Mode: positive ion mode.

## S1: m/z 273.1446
BIG PEAKS (above 25% of base peak) | 88.0761 [C4H10NO+] 111.0446 [C6H7O2+] 128.0708 [C6H10NO2+] 128.1435 [C8H18N+] 140.0710 [C7H10NO2+] 213.1225 214.1071 [C10H16NO4+] 231.1338 [C10H19N2O4+]
MID-SIZE PEAKS (5-25%) | 58.0657 [C3H8N+] 83.0494 [C5H7O+] 84.0449 [C4H6NO+] 86.0607 [C4H8NO+] 100.0759 [C5H10NO+] 110.0601 [C6H8NO+] 114.0914 [C6H12NO+] 124.0758 [C7H10NO+] 129.0547 [C6H9O3+] 136.0759 [C8H10NO+] 145.1697 149.0595 [C9H9O2+] 166.0495 170.0812 [C8H12NO3+] 182.0808 [C9H12NO3+] 221.9914 226.1100 238.1074 [C12H16NO4+] 240.1257 255.1488
Result: Composition C12H21N2O5+; not identified further. RT 1.5 min.

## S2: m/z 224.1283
BIG PEAKS (above 25% of base peak) | 96.0812 [C6H10N+] 114.0918 [C6H12NO+] 178.1211 206.1174 [C12H16NO2+]
MID-SIZE PEAKS (5-25%) | 69.0706 [C5H9+] 83.0494 [C5H7O+] 95.0502 [C6H7O+] 107.0859 [C8H11+] 110.0605 [C6H8NO+] 136.0760 [C8H10NO+] 162.1286 [C11H16N+] 164.0707 [C9H10NO2+] 178.0498 178.0868 [C10H12NO2+] 180.1015 [C10H14NO2+] 180.1383 [C11H18NO+] 188.1069 [C12H14NO+] 192.0655 206.0816 206.1528
SMALL PEAKS (below 5%) | 60.0099 108.0810 [C7H10N+] 111.0442 [C6H7O2+] 122.0594 134.0597 [C8H8NO+] 134.9829 150.0913 160.1120 [C11H14N+]
Result: Composition C12H18NO3+; not identified further. RT 1.6 min.

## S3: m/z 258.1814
BIG PEAKS (above 25% of base peak) | 114.0916 [C6H12NO+]
MID-SIZE PEAKS (5-25%) | 96.0812 [C6H10N+] 100.0761 [C5H10NO+] 111.0444 [C6H7O2+] 128.0708 [C6H10NO2+] 131.1181 [C6H15N2O+] 206.1176 224.1282 241.1547 [C12H21N2O3+]
SMALL PEAKS (below 5%) | 69.0705 71.0862 72.0814 178.1228 213.1597 258.1811 [C12H24N3O3+ precursor]
Result: Composition C12H24N3O3+; not identified further. Likely class: Fatty Acyls. RT 1.6 min.

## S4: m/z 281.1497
BIG PEAKS (above 25% of base peak) | 245.1285 [C14H17N2O2+] 281.1507 [C14H21N2O4+ precursor]
MID-SIZE PEAKS (5-25%) | 190.0864 [C11H12NO2+] 218.9273 235.1089 [C12H15N2O3+] 263.1033 263.1393 [C14H19N2O3+]
SMALL PEAKS (below 5%) | 109.0654 [C7H9O+] 119.0859 [C9H11+] 133.0649 [C9H9O+] 147.0806 [C10H11O+] 189.0910 [C12H13O2+] 192.1019 [C11H14NO2+] 193.1337 [C11H17N2O+] 207.1127 [C11H15N2O2+] 208.0982 [C11H14NO3+] 217.0994 218.0810 [C12H12NO3+] 219.1140 [C12H15N2O2+] 219.1494 [C13H19N2O+] 220.0976 [C12H14NO3+] 221.0928 [C11H13N2O3+] 235.1457 [C13H19N2O2+] 236.0912 237.1237 [C12H17N2O3+] 249.1244 [C13H17N2O3+] 264.0871 266.9995
Result: Composition C14H21N2O4+; not identified further. RT 1.4 min.

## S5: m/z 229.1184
BIG PEAKS (above 25% of base peak) | 82.0657 [C5H8N+] 109.0764 [C6H9N2+] 110.0604 [C6H8NO+] 125.0712 [C6H9N2O+] 127.0866 [C6H11N2O+] 128.0707 [C6H10NO2+] 151.0868 [C8H11N2O+] 152.0707 [C8H10NO2+] 169.0971 [C8H13N2O2+]
MID-SIZE PEAKS (5-25%) | 60.0451 [C2H6NO+] 84.0449 [C4H6NO+] 86.0606 [C4H8NO+] 96.0448 [C5H6NO+] 100.0762 [C5H10NO+] 111.0442 [C6H7O2+] 114.0914 [C6H12NO+] 116.0707 [C5H10NO2+] 138.0546 [C7H8NO2+] 152.1070 [C9H14NO+] 167.0815 [C8H11N2O2+] 187.1079 [C8H15N2O3+] 194.1174 211.1077 [C10H15N2O3+]
SMALL PEAKS (below 5%) | 71.0497 [C4H7O+] 83.0613 [C4H7N2+] 84.0815 98.0604 [C5H8NO+] 124.0757
Result: Composition C10H17N2O4+; not identified further. RT 1.6 min.
Structure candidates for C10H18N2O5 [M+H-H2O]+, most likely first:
  CC(=O)NC1C(O)OC(C)C(O)C1NC(C)=O 5%
  2,4-diacetamido-2,4,6-trideoxy-altrose, CC(=O)NC1C(C)OC(O)C(NC(C)=O)C1O 5%
  something else 90%

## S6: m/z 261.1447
BIG PEAKS (above 25% of base peak) | 110.0604 [C6H8NO+] 125.0712 [C6H9N2O+] 127.0866 [C6H11N2O+] 151.0866 [C8H11N2O+] 152.0707 [C8H10NO2+] 169.0973 [C8H13N2O2+] 211.1077 [C10H15N2O3+] 229.1187 [C10H17N2O4+]
MID-SIZE PEAKS (5-25%) | 60.0451 [C2H6NO+] 82.0656 [C5H8N+] 86.0605 [C4H8NO+] 109.0764 [C6H9N2+] 111.0443 [C6H7O2+] 128.0710 [C6H10NO2+] 167.0819 [C8H11N2O2+] 201.1034 218.8479 229.0965 243.1115 [C11H17NO5+•]
SMALL PEAKS (below 5%) | 84.0449 124.0758 [C7H10NO+] 131.0854 [C10H11+] 138.0551 187.1096 193.0973 [C10H13N2O2+] 212.9525 215.0698 216.1027
Result: Likely formula C11H20N2O5 ([M+H]+, ion C11H21N2O5+). Likely class: Organooxygen compounds. RT 1.6 min.

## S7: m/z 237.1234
BIG PEAKS (above 25% of base peak) | 205.0974 [C11H13N2O2+] 219.1136 [C12H15N2O2+] 237.1240 [C12H17N2O3+ precursor]
MID-SIZE PEAKS (5-25%) | 136.0760 [C8H10NO+] 145.0647 [C10H9O+] 149.0599 [C9H9O2+] 154.0865 [C8H12NO2+] 177.1042 191.1196 192.1023 [C11H14NO2+] 219.0771 219.1488 220.0965 [C12H14NO3+] 222.2582
SMALL PEAKS (below 5%) | 91.0551 [C7H7+] 93.0708 [C7H9+] 105.0702 [C8H9+] 107.0494 [C7H7O+] 107.0861 [C8H11+] 119.0860 [C9H11+] 121.0653 [C8H9O+] 145.1013 [C11H13+] 150.0917 [C9H12NO+] 163.0745 164.1065 173.0600 [C11H9O2+] 191.0682 209.0937 [C10H13N2O3+]
Result: Composition C12H17N2O3+; not identified further. RT 1.6 min.

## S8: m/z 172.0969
BIG PEAKS (above 25% of base peak) | 96.0448 [C5H6NO+] 113.0600 [C6H9O2+] 154.0861 [C8H12NO2+] 172.0971 [C8H14NO3+ precursor]
MID-SIZE PEAKS (5-25%) | 55.0549 [C4H7+] 57.0342 [C3H5O+] 60.0450 [C2H6NO+] 69.0341 [C4H5O+] 72.0450 [C3H6NO+] 83.0497 [C5H7O+] 85.0654 [C5H9O+] 95.0497 [C6H7O+] 98.0604 [C5H8NO+] 110.0604 [C6H8NO+] 111.0443 [C6H7O2+] 112.0760 [C6H10NO+] 115.0757 [C6H11O2+] 116.0708 [C5H10NO2+] 130.0866 [C6H12NO2+] 140.1067 148.9770
SMALL PEAKS (below 5%) | 70.0657 [C4H8N+] 71.0498 [C4H7O+] 89.0715 89.9402 130.9670 131.0708 149.9411
Result: Composition C8H14NO3+; not identified further. RT 1.6 min.

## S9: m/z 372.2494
BIG PEAKS (above 25% of base peak) | 74.0970 [C4H12N+] 114.0916 [C6H12NO+] 146.0815 [C6H12NO3+] 227.1753 [C12H23N2O2+] 242.1385 [C12H20NO4+] 259.1652 [C12H23N2O4+] 372.2495 [C18H34N3O5+ precursor]
MID-SIZE PEAKS (5-25%) | 69.0706 [C5H9+] 96.0813 [C6H10N+] 99.0446 [C5H7O2+] 111.0440 [C6H7O2+] 117.0549 [C5H9O3+] 126.0915 [C7H12NO+] 128.0708 [C6H10NO2+] 131.1178 [C6H15N2O+] 206.1165 209.1640 224.1279 [C12H18NO3+] 241.1547 [C12H21N2O3+] 244.2017 336.1085 354.1177 354.2388 [C18H32N3O4+] 355.2229 [C18H31N2O5+]
SMALL PEAKS (below 5%) | 113.1077 [C6H13N2+] 290.0684 290.1026 337.0912
Result: Likely formula C18H33N3O5 ([M+H]+, ion C18H34N3O5+). RT 1.6 min.

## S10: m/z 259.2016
BIG PEAKS (above 25% of base peak) | 114.1280 [C7H16N+] 259.2021 [C13H27N2O3+ precursor]
MID-SIZE PEAKS (5-25%) | 100.1125 [C6H14N+] 114.0916 [C6H12NO+] 131.1545 [C7H19N2+]
SMALL PEAKS (below 5%) | 55.0549 83.0863 101.0603 111.0443 [C6H7O2+] 182.1546 210.1488 223.1810 241.1907
Result: Likely formula C13H26N2O3 ([M+H]+, ion C13H27N2O3+). RT 1.4 min.
Structure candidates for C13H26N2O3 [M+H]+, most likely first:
  CNCCCCCCNC(=O)CCCCC(=O)O (in silico) 17%
  something else 83%

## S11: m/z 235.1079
BIG PEAKS (above 25% of base peak) | 217.0974 [C12H13N2O2+] 235.1080 [C12H15N2O3+ precursor]
MID-SIZE PEAKS (5-25%) | 57.0706 [C4H9+] 179.1065 [C11H15O2+] 189.1031 [C11H13N2O+] 191.1174 203.0807 217.1344
SMALL PEAKS (below 5%) | 91.0547 105.0704 107.0854 119.0861 121.0644 [C8H9O+] 133.0644 136.0754 147.0808 [C10H11O+] 161.0596 161.0956 162.0908 174.0918 175.0873 189.0541 189.0870 190.0862 [C11H12NO2+] 202.0738 207.1137 217.1237 218.0797
Result: Composition C12H15N2O3+; not identified further. RT 1.5 min.

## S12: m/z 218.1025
BIG PEAKS (above 25% of base peak) | 84.0450 [C4H6NO+] 86.0607 [C4H8NO+] 126.0551 [C6H8NO2+]
MID-SIZE PEAKS (5-25%) | 55.0549 [C4H7+] 60.0451 [C2H6NO+] 74.0608 [C3H8NO+] 75.0446 [C3H7O2+] 83.0499 [C5H7O+] 97.0653 [C6H9O+] 98.0604 [C5H8NO+] 111.0441 [C6H7O2+] 114.0913 [C6H12NO+] 118.0500 [C4H8NO3+] 136.0758 [C8H10NO+] 138.0554 [C7H8NO2+] 140.0706 [C7H10NO2+] 140.1071 [C8H14NO+] 154.0865 [C8H12NO2+] 158.0813 [C7H12NO3+] 168.1019 172.1124 182.0814 [C9H12NO3+] 184.9562 194.9429 200.0345 200.0724 200.1077 212.9509
Result: Likely formula C9H15NO5 ([M+H]+, ion C9H16NO5+). RT 1.4 min.

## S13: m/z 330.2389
BIG PEAKS (above 25% of base peak) | 86.0606 [C4H8NO+] 114.0917 [C6H12NO+] 200.1283 [C10H18NO3+] 217.1548 [C10H21N2O3+] 313.2122 [C16H29N2O4+] 330.2387 [C16H32N3O4+ precursor]
MID-SIZE PEAKS (5-25%) | 69.0705 [C5H9+] 87.0446 [C4H7O2+] 96.0813 [C6H10N+] 100.1125 [C6H14N+] 104.0711 [C4H10NO2+] 199.1444 [C10H19N2O2+] 209.1655 [C12H21N2O+] 227.1757 [C12H23N2O2+] 312.2277
SMALL PEAKS (below 5%) | 74.0971 [C4H12N+] 79.0550 [C6H7+] 97.0652 113.1074 [C6H13N2+] 181.1337 219.7719 294.2180 295.2014
Result: Likely formula C16H31N3O4 ([M+H]+, ion C16H32N3O4+). Likely class: Carboxylic acids and derivatives. RT 1.5 min.
Structure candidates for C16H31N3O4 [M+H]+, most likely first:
  NCCCCCC(=O)NCCCCCC(=O)NCCCC(=O)O (in silico) 21%
  something else 79%

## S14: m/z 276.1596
BIG PEAKS (above 25% of base peak) | 276.1595 [C16H22NO3+ precursor]
SMALL PEAKS (below 5%) | 69.0340 [C4H5O+] 84.0445 [C4H6NO+] 100.0762 [C5H10NO+] 114.0551 [C5H8NO2+] 114.0917 [C6H12NO+] 115.0948 122.0598 [C7H8NO+] 127.0747 152.0707 [C8H10NO2+] 158.1169 210.2014 214.1584 216.1033 [C13H14NO2+] 230.1180 [C14H16NO2+] 258.1495 [C16H20NO2+]
Result: Composition C16H22NO3+; not identified further. RT 1.5 min.
Structure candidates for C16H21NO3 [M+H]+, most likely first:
  Annotine, CC12CC34C5CCCN3CC=CC4(O)C1CC5OC2=O 17%
  something else 83%

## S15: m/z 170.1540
BIG PEAKS (above 25% of base peak) | 57.0706 [C4H9+] 170.1540 [C10H20NO+ precursor]
MID-SIZE PEAKS (5-25%) | 83.0496 [C5H7O+] 92.0500 93.0580 96.0449 100.0762 [C5H10NO+] 110.0605 111.0444 128.0711
SMALL PEAKS (below 5%) | 60.0450 68.0501 69.0342 69.0705 71.0861 [C5H11+] 74.0970 [C4H12N+] 82.0656 [C5H8N+] 84.0449 [C4H6NO+] 86.0604 [C4H8NO+] 96.0811 114.0917 [C6H12NO+] 124.0759 125.0602 128.9507 138.0550 146.9613 152.0456 152.0704
Result: Composition C10H20NO+; not identified further. RT 1.6 min.

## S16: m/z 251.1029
BIG PEAKS (above 25% of base peak) | 233.0928 [C12H13N2O3+] 251.1028 [C12H15N2O4+ precursor]
MID-SIZE PEAKS (5-25%) | 148.1125 [C10H14N+] 190.0868 [C11H12NO2+] 205.0969 [C11H13N2O2+] 205.1333 219.1138 223.1080 [C11H15N2O3+] 233.1278
SMALL PEAKS (below 5%) | 69.0341 [C4H5O+] 91.0546 [C7H7+] 98.9847 105.0700 [C8H9+] 110.0601 [C6H8NO+] 131.0855 [C10H11+] 133.0649 [C9H9O+] 159.0799 161.0953 162.0909 [C10H12NO+] 163.0751 [C10H11O2+] 177.1036 [C10H13N2O+] 187.0742 188.0700 188.1075 189.1385 207.1138 [C11H15N2O2+] 215.0806 234.0757
Result: Composition C12H15N2O4+; not identified further. RT 1.5 min.

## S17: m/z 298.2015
BIG PEAKS (above 25% of base peak) | 126.0552 [C6H8NO2+] 168.1022 [C9H14NO2+] 186.1128 [C9H16NO3+] 280.1896 298.2012 [C16H28NO4+ precursor]
MID-SIZE PEAKS (5-25%) | 60.0449 [C2H6NO+] 74.0970 [C4H12N+] 79.0550 [C6H7+] 80.0501 [C5H6N+] 83.0860 [C6H11+] 88.0397 [C3H6NO2+] 95.0857 [C7H11+] 110.0609 [C6H8NO+] 124.1120 [C8H14N+] 136.0763 [C8H10NO+] 137.0958 [C9H13O+] 162.0908 176.0699 190.0858 192.0666 200.1278 [C10H18NO3+] 206.0813 208.0963 234.0770 252.0861 262.0718 280.0814 280.1177
Result: Composition C16H28NO4+; not identified further. RT 1.5 min.

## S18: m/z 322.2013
BIG PEAKS (above 25% of base peak) | 322.2022 [C18H28NO4+ precursor]
MID-SIZE PEAKS (5-25%) | 123.1046
SMALL PEAKS (below 5%) | 70.0658 [C4H8N+] 74.0970 [C4H12N+] 83.0496 [C5H7O+] 91.0553 [C7H7+] 110.0604 [C6H8NO+] 122.0960 [C8H12N+] 124.0757 [C7H10NO+] 126.0551 [C6H8NO2+] 138.0557 [C7H8NO2+] 176.0693 188.1082 [C12H14NO+] 192.1751 [C13H22N+] 204.1031 [C12H14NO2+] 230.0831 276.1316 277.1192 303.3309 304.0846 304.1265 304.1921 [C18H26NO3+] 305.1134 317.9771
Result: Composition C18H28NO4+; not identified further. RT 1.4 min.

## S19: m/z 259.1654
BIG PEAKS (above 25% of base peak) | 114.0917 [C6H12NO+]
MID-SIZE PEAKS (5-25%) | 96.0813 [C6H10N+] 97.0651 [C6H9O+] 101.0601 [C5H9O2+] 111.0444 [C6H7O2+] 128.0708 [C6H10NO2+] 128.1071 [C7H14NO+] 129.0546 [C6H9O3+] 131.1179 [C6H15N2O+] 224.1282 [C12H18NO3+] 228.1587 242.1375
SMALL PEAKS (below 5%) | 55.0549 69.0705 [C5H9+] 83.0496 [C5H7O+] 100.0761 [C5H10NO+] 110.0603 114.1278 [C7H16N+] 115.0756 132.1021 [C6H14NO2+] 185.0956 206.1172 212.1280 213.0910 214.1436 [C11H20NO3+] 220.8242 231.1127 241.1545 [C12H21N2O3+]
Result: Likely formula C12H22N2O4 ([M+H]+, ion C12H23N2O4+). RT 1.5 min.

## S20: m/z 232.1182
BIG PEAKS (above 25% of base peak) | 98.0606 [C5H8NO+] 138.0550 [C7H8NO2+] 140.0706 [C7H10NO2+]
MID-SIZE PEAKS (5-25%) | 59.0499 [C3H7O+] 69.0344 [C4H5O+] 72.0815 [C4H10N+] 75.0449 [C3H7O2+] 83.0497 [C5H7O+] 84.0452 [C4H6NO+] 85.0290 [C4H5O2+] 86.0604 [C4H8NO+] 87.0446 [C4H7O2+] 89.0603 [C4H9O2+] 96.0449 [C5H6NO+] 99.0447 [C5H7O2+] 100.0762 [C5H10NO+] 110.0608 [C6H8NO+] 111.0444 [C6H7O2+] 112.0771 122.0606 [C7H8NO+] 126.0555 [C6H8NO2+] 128.0707 [C6H10NO2+] 154.0867 [C8H12NO2+] 168.0645 174.1278 182.0819 [C9H12NO3+] 196.0974 [C10H14NO3+]
SMALL PEAKS (below 5%) | 186.1275
Result: Composition C10H18NO5+; not identified further. RT 1.5 min.

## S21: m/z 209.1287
BIG PEAKS (above 25% of base peak) | 191.1180 [C11H15N2O+] 209.1285 [C11H17N2O2+ precursor]
MID-SIZE PEAKS (5-25%) | 110.0605 [C6H8NO+] 135.0803 [C9H11O+] 148.1120 [C10H14N+] 162.0788 167.0815 [C8H11N2O2+] 176.0950
SMALL PEAKS (below 5%) | 79.0547 93.0702 95.0859 105.0701 107.0852 119.0854 121.0647 [C8H9O+] 121.1011 135.0437 136.0753 149.0592 149.0951 150.0915 163.0752 [C10H11O2+] 163.1234 164.0715 165.0661 177.1030 181.0984 191.0873
Result: Composition C11H17N2O2+; not identified further. RT 1.5 min.

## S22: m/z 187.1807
BIG PEAKS (above 25% of base peak) | 170.1540 [C10H20NO+]
MID-SIZE PEAKS (5-25%) | 57.0706 [C4H9+] 74.0971 [C4H12N+] 114.0917 [C6H12NO+] 187.1803 [C10H23N2O+ precursor]
SMALL PEAKS (below 5%) | 55.9351 71.0861 72.9376 79.0548 88.0219 90.9482 96.0812 100.0762 [C5H10NO+] 113.9638 163.9400 169.1699 181.9503
Result: Likely formula C10H22N2O ([M+H]+, ion C10H23N2O+). RT 1.6 min.

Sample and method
Source given for the study: environmental samples
Acquired on: Q Exactive HF
Preparation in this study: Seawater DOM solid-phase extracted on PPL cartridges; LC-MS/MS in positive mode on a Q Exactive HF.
Material: seawater dissolved organic matter
Method: LC-MS/MS positive mode, Q Exactive HF
Extract: PPL solid-phase extraction
Setting: incubation experiment E2
Dataset: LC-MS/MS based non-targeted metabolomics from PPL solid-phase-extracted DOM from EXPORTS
Keywords: DOM, LC-MS/MS
Accession: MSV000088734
